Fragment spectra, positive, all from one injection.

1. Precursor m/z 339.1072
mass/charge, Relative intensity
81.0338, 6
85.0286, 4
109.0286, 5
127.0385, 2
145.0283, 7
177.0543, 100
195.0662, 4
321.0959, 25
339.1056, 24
Level 3: related to the [M+H-H2O]+ ion of Glucopyranose, 1-O-[(2E)-3-(2-hydroxyphenyl)-1-oxo-2-propen-1-yl]-, O=C(C=Cc1ccccc1O)OC1OC(CO)C(O)C(O)C1O, with +CH2O (+30.0106 Da). That gives C16H19O8+. Treat the relationship as a lead only. RT = 9.0 min.
Peak assignments: 81.0338: C5H5O+ | 85.0286: C4H5O2+ | 109.0286: C6H5O2+ | 177.0543: C10H9O3+ | 321.0959: C16H17O7+ (H2O lost) | 339.1056: C16H19O8+ (precursor)

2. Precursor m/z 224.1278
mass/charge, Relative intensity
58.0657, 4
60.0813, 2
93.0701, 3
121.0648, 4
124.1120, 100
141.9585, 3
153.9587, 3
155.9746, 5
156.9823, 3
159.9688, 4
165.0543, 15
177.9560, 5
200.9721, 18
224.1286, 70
Ion formula C12H18NO3+; adduct and structure open. (p = 0.99). RT = 6.1 min.
Peak assignments: 58.0657: C3H8N+ | 124.1120: C8H14N+ | 165.0543: C9H9O3+ (C3H9N lost) | 224.1286: C12H18NO3+ (precursor)

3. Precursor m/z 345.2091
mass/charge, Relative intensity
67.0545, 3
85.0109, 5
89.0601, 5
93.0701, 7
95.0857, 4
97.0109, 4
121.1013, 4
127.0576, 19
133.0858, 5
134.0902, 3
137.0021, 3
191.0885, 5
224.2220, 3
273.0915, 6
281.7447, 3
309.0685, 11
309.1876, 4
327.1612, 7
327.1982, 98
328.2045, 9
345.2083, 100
Formula C18H32O4S ([M+H]+), rings plus double bonds: 3. No structure assigned. RT = 10.9 min.
Peak assignments: 85.0109: C4H5S+ | 93.0701: C7H9+ | 127.0576: C7H11S+ | 309.1876: C18H29O2S+ (2 H2O lost) | 327.1982: C18H31O3S+ (H2O lost) | 345.2083: C18H33O4S+ (precursor)

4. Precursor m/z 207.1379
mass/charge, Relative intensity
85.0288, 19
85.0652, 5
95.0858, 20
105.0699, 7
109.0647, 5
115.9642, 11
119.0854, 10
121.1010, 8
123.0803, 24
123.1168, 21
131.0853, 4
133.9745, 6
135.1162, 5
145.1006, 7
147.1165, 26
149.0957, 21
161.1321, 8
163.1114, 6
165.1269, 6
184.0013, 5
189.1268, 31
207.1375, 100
Ion formula C13H19O2+; adduct and structure open. (p = 1.00). RT = 5.3 min.
Peak assignments: 85.0288: C4H5O2+ | 85.0652: C5H9O+ | 95.0858: C7H11+ | 105.0699: C8H9+ | 109.0647: C7H9O+ (C6H10O lost) | 119.0854: C9H11+ (C4H8O2 lost) | 121.1010: C9H13+ (C4H6O2 lost) | 123.0803: C8H11O+ (C5H8O lost) | 123.1168: C9H15+ (C4H4O2 lost) | 131.0853: C10H11+ (C3H8O2 lost) | 135.1162: C10H15+ (C3H4O2 lost) | 145.1006: C11H13+ (C2H6O2 lost) | 147.1165: C11H15+ (C2H4O2 lost) | 149.0957: C10H13O+ (C3H6O lost) | 161.1321: C12H17+ (CH2O2 lost) | 163.1114: C11H15O+ (C2H4O lost) | 165.1269: C11H17O+ (C2H2O lost) | 189.1268: C13H17O+ (H2O lost) | 207.1375: C13H19O2+ (precursor)

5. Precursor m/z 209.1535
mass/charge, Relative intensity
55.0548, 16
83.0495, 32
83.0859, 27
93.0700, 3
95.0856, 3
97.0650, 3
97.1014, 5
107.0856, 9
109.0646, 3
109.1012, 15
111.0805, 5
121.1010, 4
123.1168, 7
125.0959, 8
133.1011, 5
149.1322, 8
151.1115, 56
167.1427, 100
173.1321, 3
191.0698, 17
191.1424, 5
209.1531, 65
Ion formula C13H21O2+; adduct and structure open. (p = 1.00). RT = 7.1 min.
Peak assignments: 55.0548: C4H7+ | 83.0495: C5H7O+ | 83.0859: C6H11+ | 97.1014: C7H13+ | 107.0856: C8H11+ | 109.1012: C8H13+ | 111.0805: C7H11O+ (C6H10O lost) | 121.1010: C9H13+ (C4H8O2 lost) | 123.1168: C9H15+ (C4H6O2 lost) | 125.0959: C8H13O+ (C5H8O lost) | 133.1011: C10H13+ (C3H8O2 lost) | 149.1322: C11H17+ (C2H4O2 lost) | 151.1115: C10H15O+ (C3H6O lost) | 167.1427: C11H19O+ (C2H2O lost) | 191.1424: C13H19O+ (H2O lost) | 209.1531: C13H21O2+ (precursor)

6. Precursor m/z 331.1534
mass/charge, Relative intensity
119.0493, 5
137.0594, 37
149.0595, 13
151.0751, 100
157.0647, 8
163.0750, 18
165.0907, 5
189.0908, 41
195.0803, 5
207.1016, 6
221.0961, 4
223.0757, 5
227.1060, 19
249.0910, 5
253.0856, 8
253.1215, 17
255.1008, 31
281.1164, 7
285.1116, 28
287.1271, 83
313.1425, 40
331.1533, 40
Ion formula C19H23O5+; adduct and structure open. (p = 1.00). RT = 8.4 min.
Peak assignments: 119.0493: C8H7O+ | 137.0594: C8H9O2+ | 149.0595: C9H9O2+ | 151.0751: C9H11O2+ | 157.0647: C11H9O+ | 163.0750: C10H11O2+ | 165.0907: C10H13O2+ | 189.0908: C12H13O2+ | 195.0803: C14H11O+ | 207.1016: C12H15O3+ | 227.1060: C15H15O2+ | 249.0910: C17H13O2+ (C2H10O3 lost) | 253.0856: C16H13O3+ (C3H10O2 lost) | 253.1215: C17H17O2+ (C2H6O3 lost) | 255.1008: C16H15O3+ (C3H8O2 lost) | 281.1164: C18H17O3+ (CH6O2 lost) | 285.1116: C17H17O4+ (C2H6O lost) | 287.1271: C17H19O4+ (C2H4O lost) | 313.1425: C19H21O4+ (H2O lost) | 331.1533: C19H23O5+ (precursor)
Chance of each structure for C19H22O5 [M+H]+: Tetrahydrosappanone A Trimethyl Ether, COc1ccc2c(c1)OCC(Cc1ccc(OC)c(OC)c1)C2O: 0.08 | COc1cc(C2Cc3cc(CCCO)cc(OC)c3O2)ccc1O (in silico): 0.07 | Fragransol B, COc1cc(C2Oc3c(OC)cc(CCO)cc3C2C)ccc1O: 0.04 | not listed: 0.81

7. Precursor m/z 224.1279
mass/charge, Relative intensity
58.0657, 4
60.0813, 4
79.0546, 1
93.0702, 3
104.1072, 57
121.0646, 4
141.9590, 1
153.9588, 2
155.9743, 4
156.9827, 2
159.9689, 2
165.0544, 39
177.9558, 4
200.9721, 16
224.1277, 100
C12H18NO3+; most likely C12H18NO3 as [M]+. No structure assigned. Likely class: Benzene and substituted derivatives. (p = 0.92). RT = 4.4 min.
Peak assignments: 58.0657: C3H8N+ | 60.0813: C3H10N+ | 93.0702: C7H9+ | 104.1072: C5H14NO+ | 121.0646: C8H9O+ | 165.0544: C9H9O3+ (C3H9N lost) | 224.1277: C12H18NO3+ (precursor)
Chance of each structure for C12H18NO3 [M]+: 2-(2-hydroxybenzoyl)oxyethyl-trimethylazanium, C[N+](C)(C)CCOC(=O)c1ccccc1O (in silico): 0.18 | not listed: 0.82

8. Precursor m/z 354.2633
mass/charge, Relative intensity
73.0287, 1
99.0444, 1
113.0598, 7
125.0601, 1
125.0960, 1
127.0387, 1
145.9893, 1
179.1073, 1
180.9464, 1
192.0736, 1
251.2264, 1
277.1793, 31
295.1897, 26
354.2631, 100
Tentative composition C20H36NO4+. (p = 0.86). RT = 7.6 min.
Peak assignments: 73.0287: C3H5O2+ | 113.0598: C6H9O2+ | 277.1793: C17H25O3+ (C3H11NO lost) | 295.1897: C17H27O4+ (C3H9N lost) | 354.2631: C20H36NO4+ (precursor)

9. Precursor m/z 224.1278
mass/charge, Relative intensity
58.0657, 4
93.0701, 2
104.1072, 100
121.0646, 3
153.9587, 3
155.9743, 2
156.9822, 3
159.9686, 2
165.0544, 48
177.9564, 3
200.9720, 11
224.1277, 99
C12H18NO3+; most likely C12H18NO3 as [M]+. No structure assigned. Likely class: Benzene and substituted derivatives. (p = 0.92). RT = 4.6 min.
Peak assignments: 104.1072: C5H14NO+ | 165.0544: C9H9O3+ (C3H9N lost) | 224.1277: C12H18NO3+ (precursor)
Chance of each structure for C12H18NO3 [M]+: 2-(2-hydroxybenzoyl)oxyethyl-trimethylazanium, C[N+](C)(C)CCOC(=O)c1ccccc1O (in silico): 0.18 | not listed: 0.82

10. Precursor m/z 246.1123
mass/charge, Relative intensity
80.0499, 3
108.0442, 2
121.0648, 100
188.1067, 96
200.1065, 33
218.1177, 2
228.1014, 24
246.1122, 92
Ion formula C14H16NO3+; adduct and structure open. (p = 1.00). RT = 8.9 min.
Peak assignments: 121.0648: C8H9O+ | 188.1067: C12H14NO+ (C2H2O2 lost) | 200.1065: C13H14NO+ (CH2O2 lost) | 228.1014: C14H14NO2+ (H2O lost) | 246.1122: C14H16NO3+ (precursor)

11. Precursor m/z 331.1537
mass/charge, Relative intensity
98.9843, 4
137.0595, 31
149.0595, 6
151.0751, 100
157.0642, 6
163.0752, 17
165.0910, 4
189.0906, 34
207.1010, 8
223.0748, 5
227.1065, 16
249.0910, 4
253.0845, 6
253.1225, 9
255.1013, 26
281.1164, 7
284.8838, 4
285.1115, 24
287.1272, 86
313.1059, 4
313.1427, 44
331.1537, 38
Ion formula C19H23O5+; adduct and structure open. (p = 1.00). RT = 8.6 min.
Peak assignments: 137.0595: C8H9O2+ | 149.0595: C9H9O2+ | 151.0751: C9H11O2+ | 157.0642: C11H9O+ | 163.0752: C10H11O2+ | 189.0906: C12H13O2+ | 207.1010: C12H15O3+ | 227.1065: C15H15O2+ | 249.0910: C17H13O2+ (C2H10O3 lost) | 253.1225: C17H17O2+ (C2H6O3 lost) | 255.1013: C16H15O3+ (C3H8O2 lost) | 281.1164: C18H17O3+ (CH6O2 lost) | 285.1115: C17H17O4+ (C2H6O lost) | 287.1272: C17H19O4+ (C2H4O lost) | 313.1427: C19H21O4+ (H2O lost) | 331.1537: C19H23O5+ (precursor)
Chance of each structure for C19H22O5 [M+H]+: Tetrahydrosappanone A Trimethyl Ether, COc1ccc2c(c1)OCC(Cc1ccc(OC)c(OC)c1)C2O: 0.08 | COc1cc(C2Cc3cc(CCCO)cc(OC)c3O2)ccc1O (in silico): 0.07 | Fragransol B, COc1cc(C2Oc3c(OC)cc(CCO)cc3C2C)ccc1O: 0.04 | not listed: 0.81

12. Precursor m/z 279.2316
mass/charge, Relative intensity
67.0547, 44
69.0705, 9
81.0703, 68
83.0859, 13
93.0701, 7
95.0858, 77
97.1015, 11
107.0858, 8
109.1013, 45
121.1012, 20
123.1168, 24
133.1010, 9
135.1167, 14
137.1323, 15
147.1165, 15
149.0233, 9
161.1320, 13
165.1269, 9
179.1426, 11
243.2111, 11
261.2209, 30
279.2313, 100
Ion formula C18H31O2+; adduct and structure open. Likely class: Fatty Acyls. (p = 1.00). RT = 11.6 min.
Peak assignments: 67.0547: C5H7+ | 69.0705: C5H9+ | 81.0703: C6H9+ | 83.0859: C6H11+ | 93.0701: C7H9+ | 95.0858: C7H11+ | 97.1015: C7H13+ | 107.0858: C8H11+ | 109.1013: C8H13+ | 121.1012: C9H13+ | 123.1168: C9H15+ | 133.1010: C10H13+ | 135.1167: C10H15+ | 137.1323: C10H17+ | 147.1165: C11H15+ | 161.1320: C12H17+ | 165.1269: C11H17O+ | 179.1426: C12H19O+ | 243.2111: C18H27+ (2 H2O lost) | 261.2209: C18H29O+ (H2O lost) | 279.2313: C18H31O2+ (precursor)

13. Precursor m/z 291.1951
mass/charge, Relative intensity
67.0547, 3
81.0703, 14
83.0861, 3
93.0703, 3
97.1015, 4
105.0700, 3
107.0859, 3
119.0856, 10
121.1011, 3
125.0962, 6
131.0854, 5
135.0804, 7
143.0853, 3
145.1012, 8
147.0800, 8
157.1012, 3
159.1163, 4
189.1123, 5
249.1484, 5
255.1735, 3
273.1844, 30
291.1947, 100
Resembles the [M+H-2H2O]+ spectrum of FA 18:2;O3 (m/z 293.2111); the precursor differs by -H2. That gives C18H27O3+. The link is tentative. RT = 11.5 min.
Peak assignments: 67.0547: C5H7+ | 81.0703: C6H9+ | 83.0861: C6H11+ | 93.0703: C7H9+ | 97.1015: C7H13+ | 105.0700: C8H9+ | 107.0859: C8H11+ | 119.0856: C9H11+ | 121.1011: C9H13+ | 125.0962: C8H13O+ | 131.0854: C10H11+ | 135.0804: C9H11O+ | 143.0853: C11H11+ | 145.1012: C11H13+ | 147.0800: C10H11O+ | 157.1012: C12H13+ | 159.1163: C12H15+ | 255.1735: C18H23O+ (2 H2O lost) | 273.1844: C18H25O2+ (H2O lost) | 291.1947: C18H27O3+ (precursor)

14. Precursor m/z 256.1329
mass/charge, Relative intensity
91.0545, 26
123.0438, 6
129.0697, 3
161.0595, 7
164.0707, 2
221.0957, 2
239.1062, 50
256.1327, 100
Level 3: related to the [M+H]+ ion of Higenamine, Oc1ccc(CC2NCCc3cc(O)c(O)cc32)cc1, with -O (-15.9949 Da). That gives C16H17NO2 ([M+H]+). The formula is firmer than the structure. RT = 4.7 min.
Peak assignments: 91.0545: C7H7+ | 123.0438: C7H7O2+ | 129.0697: C10H9+ | 161.0595: C10H9O2+ (C6H9N lost) | 164.0707: C9H10NO2+ (C7H8 lost) | 221.0957: C16H13O+ (H2O + NH3 lost) | 239.1062: C16H15O2+ (NH3 lost) | 256.1327: C16H18NO2+ (precursor)

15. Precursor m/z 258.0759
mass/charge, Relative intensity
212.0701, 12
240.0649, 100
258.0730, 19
C14H12NO4+; most likely C14H11NO4 as [M+H]+. No structure assigned. (p = 0.93). RT = 4.5 min.
Peak assignments: 212.0701: C13H10NO2+ (CH2O2 lost) | 240.0649: C14H10NO3+ (H2O lost) | 258.0730: C14H12NO4+ (precursor)

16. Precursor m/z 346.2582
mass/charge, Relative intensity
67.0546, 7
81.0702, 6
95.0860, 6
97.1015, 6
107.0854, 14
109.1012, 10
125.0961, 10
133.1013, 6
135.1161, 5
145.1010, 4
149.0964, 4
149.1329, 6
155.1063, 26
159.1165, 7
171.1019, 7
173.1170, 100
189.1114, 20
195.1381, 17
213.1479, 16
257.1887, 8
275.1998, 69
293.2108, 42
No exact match. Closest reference: FA 18:1;O3 ([M+NH4]+ 348.2744), shifted by -2.0157 (-H2). So [M+NH4]+ of C18H32O5. Treat the relationship as a lead only. RT = 9.8 min.
Peak assignments: 107.0854: C8H11+ | 109.1012: C8H13+ | 125.0961: C8H13O+ | 133.1013: C10H13+ | 135.1161: C10H15+ | 145.1010: C11H13+ | 149.0964: C10H13O+ | 149.1329: C11H17+ | 155.1063: C9H15O2+ | 159.1165: C12H15+ | 171.1019: C9H15O3+ | 173.1170: C9H17O3+ | 213.1479: C12H21O3+ | 275.1998: C18H27O2+ (H9NO3 lost) | 293.2108: C18H29O3+ (2 H2O + NH3 lost)

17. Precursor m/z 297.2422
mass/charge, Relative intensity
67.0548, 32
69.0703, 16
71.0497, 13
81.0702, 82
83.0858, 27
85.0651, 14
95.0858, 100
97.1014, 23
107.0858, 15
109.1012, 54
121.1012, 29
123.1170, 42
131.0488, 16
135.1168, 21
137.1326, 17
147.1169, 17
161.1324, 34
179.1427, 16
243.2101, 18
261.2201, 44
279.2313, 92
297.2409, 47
Ion formula C18H33O3+; adduct and structure open. (p = 1.00). RT = 11.4 min.
Peak assignments: 67.0548: C5H7+ | 69.0703: C5H9+ | 71.0497: C4H7O+ | 81.0702: C6H9+ | 83.0858: C6H11+ | 85.0651: C5H9O+ | 95.0858: C7H11+ | 97.1014: C7H13+ | 107.0858: C8H11+ | 109.1012: C8H13+ | 121.1012: C9H13+ | 123.1170: C9H15+ | 135.1168: C10H15+ | 137.1326: C10H17+ | 147.1169: C11H15+ | 161.1324: C12H17+ | 179.1427: C12H19O+ | 243.2101: C18H27+ (3 H2O lost) | 279.2313: C18H31O2+ (H2O lost) | 297.2409: C18H33O3+ (precursor)

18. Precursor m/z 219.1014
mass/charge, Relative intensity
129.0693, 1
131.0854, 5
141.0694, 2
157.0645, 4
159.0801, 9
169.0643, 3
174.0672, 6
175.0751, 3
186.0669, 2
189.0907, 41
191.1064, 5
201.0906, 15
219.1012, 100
Ion formula C13H15O3+; adduct and structure open. (p = 1.00). RT = 8.2 min.
Peak assignments: 131.0854: C10H11+ (C3H4O3 lost) | 141.0694: C11H9+ (C2H6O3 lost) | 157.0645: C11H9O+ (C2H6O2 lost) | 159.0801: C11H11O+ (C2H4O2 lost) | 169.0643: C12H9O+ (CH6O2 lost) | 174.0672: C11H10O2+• | 175.0751: C11H11O2+ (C2H4O lost) | 189.0907: C12H13O2+ (CH2O lost) | 191.1064: C12H15O2+ (CO lost) | 201.0906: C13H13O2+ (H2O lost) | 219.1012: C13H15O3+ (precursor)

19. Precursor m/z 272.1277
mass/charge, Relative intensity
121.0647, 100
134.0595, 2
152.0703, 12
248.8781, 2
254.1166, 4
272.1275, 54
Ion formula C16H18NO3+; adduct and structure open. Likely class: Phenols. (p = 1.00). RT = 3.9 min.
Peak assignments: 121.0647: C8H9O+ | 152.0703: C8H10NO2+ | 254.1166: C16H16NO2+ (H2O lost) | 272.1275: C16H18NO3+ (precursor)

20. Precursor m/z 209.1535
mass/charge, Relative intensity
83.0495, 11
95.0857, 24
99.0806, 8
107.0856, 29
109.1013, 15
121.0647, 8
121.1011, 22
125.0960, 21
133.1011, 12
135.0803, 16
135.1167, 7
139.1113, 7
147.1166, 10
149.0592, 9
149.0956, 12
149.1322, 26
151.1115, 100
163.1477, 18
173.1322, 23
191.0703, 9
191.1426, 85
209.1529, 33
Ion formula C13H21O2+; adduct and structure open. (p = 1.00). RT = 7.5 min.
Peak assignments: 83.0495: C5H7O+ | 95.0857: C7H11+ | 99.0806: C6H11O+ | 107.0856: C8H11+ | 109.1013: C8H13+ | 121.0647: C8H9O+ (C5H12O lost) | 121.1011: C9H13+ (C4H8O2 lost) | 125.0960: C8H13O+ (C5H8O lost) | 133.1011: C10H13+ (C3H8O2 lost) | 135.0803: C9H11O+ (C4H10O lost) | 135.1167: C10H15+ (C3H6O2 lost) | 139.1113: C9H15O+ (C4H6O lost) | 147.1166: C11H15+ (C2H6O2 lost) | 149.0956: C10H13O+ (C3H8O lost) | 149.1322: C11H17+ (C2H4O2 lost) | 151.1115: C10H15O+ (C3H6O lost) | 163.1477: C12H19+ (CH2O2 lost) | 173.1322: C13H17+ (2 H2O lost) | 191.1426: C13H19O+ (H2O lost) | 209.1529: C13H21O2+ (precursor)

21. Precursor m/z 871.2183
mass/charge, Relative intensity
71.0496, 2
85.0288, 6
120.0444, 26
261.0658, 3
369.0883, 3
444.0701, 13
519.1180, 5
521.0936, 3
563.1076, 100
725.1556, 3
Unassigned. RT = 9.8 min

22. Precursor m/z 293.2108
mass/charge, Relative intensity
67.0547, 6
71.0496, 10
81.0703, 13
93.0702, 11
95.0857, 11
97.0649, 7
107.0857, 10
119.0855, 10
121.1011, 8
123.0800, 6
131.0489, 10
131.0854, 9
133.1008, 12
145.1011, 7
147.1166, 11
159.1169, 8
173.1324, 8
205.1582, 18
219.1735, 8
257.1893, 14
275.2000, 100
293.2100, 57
Ion formula C18H29O3+; adduct and structure open. (p = 0.99). RT = 10.1 min.
Peak assignments: 67.0547: C5H7+ | 71.0496: C4H7O+ | 81.0703: C6H9+ | 93.0702: C7H9+ | 95.0857: C7H11+ | 97.0649: C6H9O+ | 107.0857: C8H11+ | 119.0855: C9H11+ | 121.1011: C9H13+ | 123.0800: C8H11O+ | 131.0489: C9H7O+ | 131.0854: C10H11+ | 133.1008: C10H13+ | 145.1011: C11H13+ | 147.1166: C11H15+ | 159.1169: C12H15+ | 173.1324: C13H17+ | 205.1582: C14H21O+ (C4H8O2 lost) | 219.1735: C15H23O+ (C3H6O2 lost) | 257.1893: C18H25O+ (2 H2O lost) | 275.2000: C18H27O2+ (H2O lost) | 293.2100: C18H29O3+ (precursor)

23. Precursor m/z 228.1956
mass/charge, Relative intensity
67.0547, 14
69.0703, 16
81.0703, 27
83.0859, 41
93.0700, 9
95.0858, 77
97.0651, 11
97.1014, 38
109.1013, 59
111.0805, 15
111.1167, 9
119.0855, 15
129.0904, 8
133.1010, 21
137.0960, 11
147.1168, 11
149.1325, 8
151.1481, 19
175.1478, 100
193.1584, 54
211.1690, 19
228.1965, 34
Ion formula C13H26NO2+; adduct and structure open. Likely class: Fatty Acyls. (p = 1.00). RT = 11.5 min.
Peak assignments: 67.0547: C5H7+ | 69.0703: C5H9+ | 81.0703: C6H9+ | 83.0859: C6H11+ | 93.0700: C7H9+ | 95.0858: C7H11+ | 97.0651: C6H9O+ | 97.1014: C7H13+ | 109.1013: C8H13+ | 111.0805: C7H11O+ | 111.1167: C8H15+ | 119.0855: C9H11+ | 129.0904: C7H13O2+ (C6H13N lost) | 133.1010: C10H13+ (C3H13NO2 lost) | 147.1168: C11H15+ (C2H11NO2 lost) | 149.1325: C11H17+ (C2H9NO2 lost) | 151.1481: C11H19+ (C2H7NO2 lost) | 175.1478: C13H19+ (2 H2O + NH3 lost) | 193.1584: C13H21O+ (H2O + NH3 lost) | 211.1690: C13H23O2+ (NH3 lost) | 228.1965: C13H26NO2+ (precursor)

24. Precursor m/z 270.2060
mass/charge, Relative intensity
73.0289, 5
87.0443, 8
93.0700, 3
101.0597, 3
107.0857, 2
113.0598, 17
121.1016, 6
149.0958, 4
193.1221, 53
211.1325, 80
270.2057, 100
C15H28NO3+; most likely C15H28NO3 as [M]+. No structure assigned. (p = 0.85). RT = 6.2 min.
Peak assignments: 73.0289: C3H5O2+ | 87.0443: C4H7O2+ | 93.0700: C7H9+ | 101.0597: C5H9O2+ | 113.0598: C6H9O2+ | 121.1016: C9H13+ | 193.1221: C12H17O2+ (C3H11NO lost) | 211.1325: C12H19O3+ (C3H9N lost) | 270.2057: C15H28NO3+ (precursor)

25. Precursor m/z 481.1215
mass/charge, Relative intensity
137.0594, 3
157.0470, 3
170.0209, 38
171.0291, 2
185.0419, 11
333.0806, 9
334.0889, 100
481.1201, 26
Unknown. RT = 5.7 min

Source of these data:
Sample origin: Solanum
Acquired on: Q Exactive Plus
Preparation in this study: Herbarium plant material extracted; LC-MS/MS on Q Exactive Plus in positive mode.
Method: positive mode, Q Exactive Plus
Material: herbarium plant specimen
Title: RFA Herbarium Solanum samples 2018
